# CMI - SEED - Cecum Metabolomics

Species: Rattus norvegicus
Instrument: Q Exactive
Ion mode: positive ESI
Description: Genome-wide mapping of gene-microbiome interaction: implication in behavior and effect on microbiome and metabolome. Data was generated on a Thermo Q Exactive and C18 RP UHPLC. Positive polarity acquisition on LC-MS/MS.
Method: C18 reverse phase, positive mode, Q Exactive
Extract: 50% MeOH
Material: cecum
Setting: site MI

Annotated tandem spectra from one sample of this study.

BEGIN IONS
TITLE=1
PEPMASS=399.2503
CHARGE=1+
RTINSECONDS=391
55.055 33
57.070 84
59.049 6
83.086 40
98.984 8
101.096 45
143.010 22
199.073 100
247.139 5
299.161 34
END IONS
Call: C18H39O7P, seen as [M+H]+; assigned to Tri(butoxyethyl)phosphate, CCCCOCCOP(=O)(OCCOCCCC)OCCOCCCC.
Possible structures for C18H39O7P [M+H]+ (probability): Tri(butoxyethyl)phosphate, CCCCOCCOP(=O)(OCCOCCCC)OCCOCCCC, p=97%; not listed, p=3%
Peak formulas, by exact mass: 55.055 C4H7+; 57.070 C4H9+ from *CCCC; 59.049 C3H7O+; 83.086 C6H11+; 98.984 H4O4P+; 101.096 C6H13O+ from *CCOCCCC; 143.010 C2H8O5P+; 199.073 C6H16O5P+; 299.161 C12H28O6P+ from *OP(=O)(OCCOCCCC)OCCOCCCC

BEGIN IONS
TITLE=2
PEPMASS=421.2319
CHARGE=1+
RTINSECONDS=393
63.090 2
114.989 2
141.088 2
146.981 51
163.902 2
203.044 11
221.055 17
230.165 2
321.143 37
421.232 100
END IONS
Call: Ion C18H39NaO7P+, likely [M+Na]+ of C18H39O7P; structure open.
Possible structures for C18H39O7P [M+Na]+ (probability): Tri(butoxyethyl)phosphate, CCCCOCCOP(=O)(OCCOCCCC)OCCOCCCC, p=17%; not listed, p=83%
Peak formulas, by exact mass: 141.088 C6H14NaO2+; 146.981 C2H5NaO4P+; 203.044 C6H13NaO4P+; 221.055 C6H15NaO5P+; 321.143 C12H27NaO6P+; 421.232 precursor

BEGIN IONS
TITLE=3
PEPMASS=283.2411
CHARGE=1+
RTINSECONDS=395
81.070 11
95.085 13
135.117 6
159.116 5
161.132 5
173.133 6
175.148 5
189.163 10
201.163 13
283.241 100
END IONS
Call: Composition C21H31+; not identified further.
Possible structures for C21H34O2 [M+H-2H2O]+ (probability): C=CC1CCC2C3C(O)CC4CC(O)CCC4(C)C3CCC12C, p=16%; C=CC1CCC2C3CCC4CC(O)CCC4(C)C3CC(O)C12C, p=9%; not listed, p=75%
Peak formulas, by exact mass: 81.070 C6H9+; 95.085 C7H11+; 135.117 C10H15+; 159.116 C12H15+; 161.132 C12H17+; 173.133 C13H17+; 175.148 C13H19+; 189.163 C14H21+; 201.163 C15H21+; 283.241 precursor

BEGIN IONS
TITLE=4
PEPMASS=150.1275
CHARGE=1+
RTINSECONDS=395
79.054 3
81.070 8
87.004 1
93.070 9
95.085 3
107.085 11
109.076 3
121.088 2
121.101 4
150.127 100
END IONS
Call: Composition C10H16N+; not identified further.
Peak formulas, by exact mass: 79.054 C6H7+; 81.070 C6H9+; 93.070 C7H9+; 95.085 C7H11+; 107.085 C8H11+; 121.088 C8H11N+•; 121.101 C9H13+; 150.127 precursor

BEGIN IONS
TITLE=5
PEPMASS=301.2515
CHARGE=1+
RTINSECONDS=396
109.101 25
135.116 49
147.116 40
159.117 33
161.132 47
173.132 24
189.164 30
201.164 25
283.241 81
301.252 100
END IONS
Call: Composition C21H33O+; not identified further.
Peak formulas, by exact mass: 109.101 C8H13+; 135.116 C10H15+; 147.116 C11H15+; 159.117 C12H15+; 161.132 C12H17+; 173.132 C13H17+; 189.164 C14H21+; 201.164 C15H21+; 283.241 C21H31+; 301.252 precursor

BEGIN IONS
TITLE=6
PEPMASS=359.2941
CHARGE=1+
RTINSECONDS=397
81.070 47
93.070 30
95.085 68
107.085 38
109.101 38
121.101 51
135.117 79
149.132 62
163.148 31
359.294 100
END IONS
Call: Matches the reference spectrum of Lithocholic acid. Formula C24H40O3, ion [M+H-H2O]+, structure C12CCC3C(CCC4(C)C(C(C)CCC(=O)O)CCC34)C1(C)CCC(O)C2.
Peak formulas, by exact mass: 81.070 C6H9+; 93.070 C7H9+; 95.085 C7H11+; 107.085 C8H11+; 109.101 C8H13+; 121.101 C9H13+; 135.117 C10H15+; 149.132 C11H17+; 163.148 C12H19+; 359.294 precursor

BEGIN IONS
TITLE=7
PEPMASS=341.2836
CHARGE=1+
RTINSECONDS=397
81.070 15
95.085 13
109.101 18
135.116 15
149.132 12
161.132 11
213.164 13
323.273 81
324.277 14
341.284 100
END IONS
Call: Composition C24H37O+; not identified further.
Possible structures (probability): CC(CCC=O)C1CCC2C3CCC4CC(O)CCC4(C)C3=CCC12C as [M+H-H2O]+, p=4%; CC(=O)CCCC1CCC2C3CC=C4CC(O)CCC4(C)C3CCC12C as [M+H-H2O]+, p=3%; Lithocholic acid, CC(CCC(=O)O)C1CCC2C3CCC4CC(O)CCC4(C)C3CCC12C as [M+H-2H2O]+, p=3%; not listed, p=90%
Peak formulas, by exact mass: 81.070 C6H9+; 95.085 C7H11+; 109.101 C8H13+; 135.116 C10H15+; 149.132 C11H17+; 161.132 C12H17+; 213.164 C16H21+; 323.273 C24H35+; 341.284 precursor

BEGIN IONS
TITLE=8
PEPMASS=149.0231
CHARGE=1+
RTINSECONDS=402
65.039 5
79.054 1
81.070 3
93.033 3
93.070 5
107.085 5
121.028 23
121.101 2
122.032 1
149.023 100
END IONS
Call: Composition C8H5O3+; not identified further.
Peak formulas, by exact mass: 65.039 C5H5+; 93.033 C6H5O+; 121.028 C7H5O2+; 149.023 precursor

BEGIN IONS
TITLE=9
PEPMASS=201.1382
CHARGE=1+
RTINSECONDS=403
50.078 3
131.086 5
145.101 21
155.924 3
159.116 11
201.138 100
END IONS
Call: Ion C13H17N2+, likely [M+H]+ of C13H16N2; structure open.
Possible structures for C13H16N2 [M+H]+ (probability): tetrahydrozoline, c1ccc2c(c1)CCCC2C1=NCCN1, p=34%; Cc1c(C)c(C)c2c(c1C)CN=C=NC2, p=5%; 4-benzyl-4-isocyanopiperidine, [C-]#[N+]C1(Cc2ccccc2)CCNCC1, p=4%; not listed, p=57%
Peak formulas, by exact mass: 131.086 C10H11+; 145.101 C11H13+; 159.116 C12H15+; 201.138 precursor

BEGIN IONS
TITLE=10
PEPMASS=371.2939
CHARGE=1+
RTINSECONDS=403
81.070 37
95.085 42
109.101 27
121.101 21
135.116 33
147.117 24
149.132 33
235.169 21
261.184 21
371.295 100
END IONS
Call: Composition C25H39O2+; not identified further.
Peak formulas, by exact mass: 81.070 C6H9+; 95.085 C7H11+; 109.101 C8H13+; 121.101 C9H13+; 135.116 C10H15+; 147.117 C11H15+; 149.132 C11H17+; 235.169 C15H23O2+; 261.184 C17H25O2+; 371.295 precursor

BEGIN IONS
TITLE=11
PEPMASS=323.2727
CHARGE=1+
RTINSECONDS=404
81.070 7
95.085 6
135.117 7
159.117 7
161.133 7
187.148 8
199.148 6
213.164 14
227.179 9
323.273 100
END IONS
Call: Composition C24H35+; not identified further.
Peak formulas, by exact mass: 81.070 C6H9+; 95.085 C7H11+; 135.117 C10H15+; 159.117 C12H15+; 161.133 C12H17+; 187.148 C14H19+; 199.148 C15H19+; 213.164 C16H21+; 227.179 C17H23+; 323.273 precursor

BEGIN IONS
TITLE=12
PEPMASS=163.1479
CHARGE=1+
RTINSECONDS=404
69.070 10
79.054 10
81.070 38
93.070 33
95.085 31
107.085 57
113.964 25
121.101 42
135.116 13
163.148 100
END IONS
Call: Composition C12H19+; not identified further.
Peak formulas, by exact mass: 69.070 C5H9+; 79.054 C6H7+; 81.070 C6H9+; 93.070 C7H9+; 95.085 C7H11+; 107.085 C8H11+; 121.101 C9H13+; 135.116 C10H15+; 163.148 precursor

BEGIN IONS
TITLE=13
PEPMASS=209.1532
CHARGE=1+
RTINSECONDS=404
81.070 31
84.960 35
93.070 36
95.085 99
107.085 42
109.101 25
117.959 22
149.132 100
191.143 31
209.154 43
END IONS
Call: Composition C13H21O2+; not identified further.
Peak formulas, by exact mass: 81.070 C6H9+; 93.070 C7H9+; 95.085 C7H11+; 107.085 C8H11+; 109.101 C8H13+; 149.132 C11H17+; 191.143 C13H19O+; 209.154 precursor

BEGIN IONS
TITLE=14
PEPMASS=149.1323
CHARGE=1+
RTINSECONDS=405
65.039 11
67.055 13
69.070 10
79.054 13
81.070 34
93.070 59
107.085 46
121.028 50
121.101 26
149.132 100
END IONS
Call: Composition C11H17+; not identified further.
Peak formulas, by exact mass: 65.039 C5H5+; 67.055 C5H7+; 69.070 C5H9+; 79.054 C6H7+; 81.070 C6H9+; 93.070 C7H9+; 107.085 C8H11+; 121.101 C9H13+; 149.132 precursor

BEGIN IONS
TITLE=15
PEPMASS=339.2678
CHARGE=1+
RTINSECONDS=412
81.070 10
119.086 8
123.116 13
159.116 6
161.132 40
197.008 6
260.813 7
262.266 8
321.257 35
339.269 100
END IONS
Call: Composition C24H35O+; not identified further.
Peak formulas, by exact mass: 81.070 C6H9+; 119.086 C9H11+; 123.116 C9H15+; 159.116 C12H15+; 161.132 C12H17+; 321.257 C24H33+; 339.269 precursor

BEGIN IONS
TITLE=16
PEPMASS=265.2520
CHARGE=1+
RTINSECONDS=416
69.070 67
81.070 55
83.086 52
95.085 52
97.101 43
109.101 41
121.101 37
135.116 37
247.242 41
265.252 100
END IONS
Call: C18H34O2, seen as [M+H-H2O]+: FA 18:1.
Peak formulas, by exact mass: 69.070 C5H9+; 81.070 C6H9+; 83.086 C6H11+; 95.085 C7H11+; 97.101 C7H13+; 109.101 C8H13+; 121.101 C9H13+; 135.116 C10H15+; 247.242 C18H31+; 265.252 precursor

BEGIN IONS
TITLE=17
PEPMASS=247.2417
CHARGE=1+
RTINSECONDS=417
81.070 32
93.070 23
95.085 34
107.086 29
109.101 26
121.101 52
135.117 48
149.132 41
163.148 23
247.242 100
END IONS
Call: Composition C18H31+; not identified further.
Peak formulas, by exact mass: 81.070 C6H9+; 93.070 C7H9+; 95.085 C7H11+; 107.086 C8H11+; 109.101 C8H13+; 121.101 C9H13+; 135.117 C10H15+; 149.132 C11H17+; 163.148 C12H19+; 247.242 precursor

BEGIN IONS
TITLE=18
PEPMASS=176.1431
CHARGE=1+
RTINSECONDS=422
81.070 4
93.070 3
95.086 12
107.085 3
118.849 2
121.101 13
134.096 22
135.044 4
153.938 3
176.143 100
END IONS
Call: Composition C12H18N+; not identified further.
Peak formulas, by exact mass: 81.070 C6H9+; 93.070 C7H9+; 95.086 C7H11+; 107.085 C8H11+; 121.101 C9H13+; 134.096 C9H12N+; 176.143 precursor

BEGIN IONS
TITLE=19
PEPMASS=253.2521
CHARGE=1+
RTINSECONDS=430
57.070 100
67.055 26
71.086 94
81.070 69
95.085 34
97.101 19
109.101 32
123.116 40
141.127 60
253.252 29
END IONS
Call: Composition C17H33O+; not identified further. Class: Fatty Acyls.
Peak formulas, by exact mass: 57.070 C4H9+; 67.055 C5H7+; 71.086 C5H11+; 81.070 C6H9+; 95.085 C7H11+; 97.101 C7H13+; 109.101 C8H13+; 123.116 C9H15+; 141.127 C9H17O+; 253.252 precursor

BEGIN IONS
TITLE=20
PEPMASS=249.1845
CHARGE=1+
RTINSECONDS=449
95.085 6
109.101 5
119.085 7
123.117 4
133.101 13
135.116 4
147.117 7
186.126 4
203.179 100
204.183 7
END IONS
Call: Ion C16H25O2+, likely [M+H]+ of C16H24O2; structure open.
Possible structures for C16H24O2 [M+H]+ (probability): CC1(C)CCCC2(C)C3CCOC(=O)C3=CCC12, p=6%; CC1=CCC2C(C)(C)CCCC23C(=O)OCCC13, p=4%; CC(C)C1CCC2(C)C(C)CC=C3C(=O)OC1C32, p=3%; not listed, p=87%
Peak formulas, by exact mass: 95.085 C7H11+; 109.101 C8H13+; 119.085 C9H11+; 133.101 C10H13+; 135.116 C10H15+; 147.117 C11H15+; 203.179 C15H23+

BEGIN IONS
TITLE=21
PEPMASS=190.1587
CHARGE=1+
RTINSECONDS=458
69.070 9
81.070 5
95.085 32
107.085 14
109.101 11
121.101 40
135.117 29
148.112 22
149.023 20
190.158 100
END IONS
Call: Composition C13H20N+; not identified further.
Peak formulas, by exact mass: 69.070 C5H9+; 81.070 C6H9+; 95.085 C7H11+; 107.085 C8H11+; 109.101 C8H13+; 121.101 C9H13+; 135.117 C10H15+; 148.112 C10H14N+; 190.158 precursor

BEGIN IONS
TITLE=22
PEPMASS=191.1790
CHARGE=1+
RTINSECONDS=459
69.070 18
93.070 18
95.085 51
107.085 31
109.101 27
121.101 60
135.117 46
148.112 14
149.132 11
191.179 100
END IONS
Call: Composition C14H23+; not identified further.
Peak formulas, by exact mass: 69.070 C5H9+; 93.070 C7H9+; 95.085 C7H11+; 107.085 C8H11+; 109.101 C8H13+; 121.101 C9H13+; 135.117 C10H15+; 149.132 C11H17+; 191.179 precursor

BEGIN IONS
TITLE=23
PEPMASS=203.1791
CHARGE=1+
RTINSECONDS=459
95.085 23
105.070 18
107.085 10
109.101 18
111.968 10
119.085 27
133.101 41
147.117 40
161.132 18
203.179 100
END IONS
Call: Composition C15H23+; not identified further.
Peak formulas, by exact mass: 95.085 C7H11+; 105.070 C8H9+; 107.085 C8H11+; 109.101 C8H13+; 119.085 C9H11+; 133.101 C10H13+; 147.117 C11H15+; 161.132 C12H17+; 203.179 precursor

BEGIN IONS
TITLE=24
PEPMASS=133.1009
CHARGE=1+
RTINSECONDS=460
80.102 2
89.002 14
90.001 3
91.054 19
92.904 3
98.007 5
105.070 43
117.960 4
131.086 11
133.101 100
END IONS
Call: Composition C10H13+; not identified further.
Peak formulas, by exact mass: 91.054 C7H7+; 105.070 C8H9+; 133.101 precursor

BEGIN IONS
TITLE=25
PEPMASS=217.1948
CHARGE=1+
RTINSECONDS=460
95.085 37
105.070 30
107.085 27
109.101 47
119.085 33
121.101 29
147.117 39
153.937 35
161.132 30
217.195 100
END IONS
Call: Composition C16H25+; not identified further.
Peak formulas, by exact mass: 95.085 C7H11+; 105.070 C8H9+; 107.085 C8H11+; 109.101 C8H13+; 119.085 C9H11+; 121.101 C9H13+; 147.117 C11H15+; 161.132 C12H17+; 217.195 precursor

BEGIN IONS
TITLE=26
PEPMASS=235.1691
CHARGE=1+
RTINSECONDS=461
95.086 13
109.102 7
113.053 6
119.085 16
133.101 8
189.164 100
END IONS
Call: Composition C15H23O2+; not identified further.
Peak formulas, by exact mass: 95.086 C7H11+; 109.102 C8H13+; 119.085 C9H11+; 133.101 C10H13+; 189.164 C14H21+

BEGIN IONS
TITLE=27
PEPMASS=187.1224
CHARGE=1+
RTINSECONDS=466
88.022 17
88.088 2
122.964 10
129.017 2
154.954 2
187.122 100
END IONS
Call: Unknown.

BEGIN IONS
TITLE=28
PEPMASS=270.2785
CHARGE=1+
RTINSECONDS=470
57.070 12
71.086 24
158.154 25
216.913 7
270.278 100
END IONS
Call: Ion C17H36NO+, likely [M+H]+ of C17H35NO; structure open.
Possible structures for C17H35NO [M+H]+ (probability): N,N-bis(2-ethylhexyl)formamide, CCCCC(CC)CN(C=O)CC(CC)CCCC, p=28%; N,N-dioctylformamide, CCCCCCCCN(C=O)CCCCCCCC, p=6%; N-octylnonanamide, CCCCCCCCNC(=O)CCCCCCCC, p=4%; not listed, p=62%
Peak formulas, by exact mass: 57.070 C4H9+; 71.086 C5H11+; 158.154 C9H20NO+; 270.278 precursor

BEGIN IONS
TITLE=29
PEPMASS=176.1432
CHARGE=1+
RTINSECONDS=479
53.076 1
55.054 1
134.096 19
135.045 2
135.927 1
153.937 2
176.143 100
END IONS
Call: Composition C12H18N+; not identified further.
Peak formulas, by exact mass: 55.054 C4H7+; 134.096 C9H12N+; 176.143 precursor

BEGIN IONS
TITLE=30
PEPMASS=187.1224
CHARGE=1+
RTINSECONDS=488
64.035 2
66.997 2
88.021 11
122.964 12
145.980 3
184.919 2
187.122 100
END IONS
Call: Unknown.

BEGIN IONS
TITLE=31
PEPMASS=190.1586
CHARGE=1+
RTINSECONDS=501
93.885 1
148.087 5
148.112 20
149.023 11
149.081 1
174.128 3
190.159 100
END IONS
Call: Composition C13H20N+; not identified further.
Possible structures for C13H19N [M+H]+ (probability): 3,3-dimethyl-6-propan-2-yl-1,2-dihydroindole, CC(C)c1ccc2c(c1)NCC2(C)C, p=4%; 2-methyl-8-propan-2-yl-1,2,3,4-tetrahydroquinoline, CC1CCc2cccc(C(C)C)c2N1, p=4%; 3,3-dimethyl-7-propan-2-yl-1,2-dihydroindole, CC(C)c1cccc2c1NCC2(C)C, p=4%; not listed, p=88%
Peak formulas, by exact mass: 148.112 C10H14N+; 174.128 C12H16N+; 190.159 precursor

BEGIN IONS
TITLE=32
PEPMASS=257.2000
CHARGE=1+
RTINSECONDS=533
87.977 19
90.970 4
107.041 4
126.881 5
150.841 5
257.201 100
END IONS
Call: Unknown.

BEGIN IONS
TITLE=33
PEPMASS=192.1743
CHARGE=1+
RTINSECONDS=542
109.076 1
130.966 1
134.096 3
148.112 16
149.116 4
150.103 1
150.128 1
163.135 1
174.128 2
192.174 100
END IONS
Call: Composition C13H22N+; not identified further.
Peak formulas, by exact mass: 134.096 C9H12N+; 148.112 C10H14N+; 150.128 C10H16N+; 192.174 precursor

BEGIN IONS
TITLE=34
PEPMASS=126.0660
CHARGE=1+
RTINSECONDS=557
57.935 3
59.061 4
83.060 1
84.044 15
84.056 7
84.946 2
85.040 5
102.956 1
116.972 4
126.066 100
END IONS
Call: Composition C5H8N3O+; not identified further.
Peak formulas, by exact mass: 59.061 C2H7N2+; 83.060 C4H7N2+; 84.044 C4H6NO+; 84.056 C3H6N3+; 85.040 C3H5N2O+; 126.066 precursor

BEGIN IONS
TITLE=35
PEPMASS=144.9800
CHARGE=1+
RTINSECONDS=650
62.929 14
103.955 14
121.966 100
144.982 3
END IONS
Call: No confident match or formula.

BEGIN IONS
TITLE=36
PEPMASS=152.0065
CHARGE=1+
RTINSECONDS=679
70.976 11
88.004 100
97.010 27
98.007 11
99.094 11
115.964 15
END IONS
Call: No annotation.

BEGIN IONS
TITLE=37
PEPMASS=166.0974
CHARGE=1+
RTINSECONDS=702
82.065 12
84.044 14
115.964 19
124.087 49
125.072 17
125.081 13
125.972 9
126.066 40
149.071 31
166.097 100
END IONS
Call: Composition C8H12N3O+; not identified further.
Peak formulas, by exact mass: 82.065 C5H8N+; 84.044 C4H6NO+; 124.087 C6H10N3+; 125.072 C6H9N2O+; 126.066 C5H8N3O+; 149.071 C8H9N2O+; 166.097 precursor

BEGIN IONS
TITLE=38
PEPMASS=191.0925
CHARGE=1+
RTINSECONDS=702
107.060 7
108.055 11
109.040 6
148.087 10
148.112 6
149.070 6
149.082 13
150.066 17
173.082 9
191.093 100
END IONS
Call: Composition C9H11N4O+; not identified further.
Peak formulas, by exact mass: 107.060 C6H7N2+; 108.055 C5H6N3+; 109.040 C5H5N2O+; 148.087 C8H10N3+; 149.070 C8H9N2O+; 149.082 C7H9N4+; 150.066 C7H8N3O+; 173.082 C9H9N4+; 191.093 precursor
